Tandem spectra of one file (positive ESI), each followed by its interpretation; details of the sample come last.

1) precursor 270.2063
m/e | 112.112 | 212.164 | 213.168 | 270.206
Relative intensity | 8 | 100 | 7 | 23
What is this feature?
Ion formula C15H28NO3+; adduct and structure open. Confidence 0.98. It comes off at 2.5 min.

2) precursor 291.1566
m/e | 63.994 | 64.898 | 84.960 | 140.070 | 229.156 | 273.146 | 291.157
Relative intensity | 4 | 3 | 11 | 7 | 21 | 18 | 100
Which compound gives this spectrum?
Likely formula C15H24O4 ([M+Na]+, ion C15H24NaO4+). Confidence 0.98. It comes off at 2.9 min.

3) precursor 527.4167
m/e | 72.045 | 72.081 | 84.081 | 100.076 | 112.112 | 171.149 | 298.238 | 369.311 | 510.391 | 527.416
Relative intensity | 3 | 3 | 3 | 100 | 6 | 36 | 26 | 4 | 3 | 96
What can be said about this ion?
Tentative composition C28H55N4O5+. This ion alone may not settle the call. Confidence 0.51. It comes off at 4.1 min.

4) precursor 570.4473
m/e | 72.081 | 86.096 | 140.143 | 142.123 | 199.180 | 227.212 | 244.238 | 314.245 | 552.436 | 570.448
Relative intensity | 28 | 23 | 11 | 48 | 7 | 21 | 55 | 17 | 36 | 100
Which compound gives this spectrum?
Likely formula C31H59N3O6 ([M+H]+, ion C31H60N3O6+). Likely class: Fatty Acyls. Confidence 0.71. It comes off at 4.5 min.

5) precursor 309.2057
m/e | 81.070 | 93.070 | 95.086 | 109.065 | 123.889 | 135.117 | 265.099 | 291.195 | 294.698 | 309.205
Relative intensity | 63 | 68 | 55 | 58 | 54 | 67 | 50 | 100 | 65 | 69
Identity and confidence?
Ion formula C18H29O4+; adduct and structure open. Confidence 0.90. It comes off at 4.8 min.

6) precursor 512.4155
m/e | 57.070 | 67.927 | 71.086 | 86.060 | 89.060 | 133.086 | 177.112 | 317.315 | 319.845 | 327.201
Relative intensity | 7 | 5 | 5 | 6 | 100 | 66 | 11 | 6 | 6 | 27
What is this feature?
Likely formula C26H54O8 ([M+NH4]+, ion C26H58NO8+). Likely class: Organooxygen compounds. Confidence 0.95. It comes off at 6.6 min.
Possible structures for C26H54O8 [M+NH4]+ (probability): Dodecylheptaglycol, CCCCCCCCCCCCOCCOCCOCCOCCOCCOCCOCCO (0.30); CCCCCCCCCCC(C)OCCOCCOCCOCCOCCOCCOCCO (in silico) (0.05); something else (0.65)

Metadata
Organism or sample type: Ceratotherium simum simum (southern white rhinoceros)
Acquired on: Q Exactive
This injection: setting: zoo; sex: female; health: healthy; method: C18 reverse phase, positive ESI, Q Exactive; material: feces; latitude and longitude as deposited: 32.88 N, 117.23 W; extract: methanol-water (1:1)
Study: SD Zoo - Rhino fecal samples 2019
Tags: Rhino, fecal
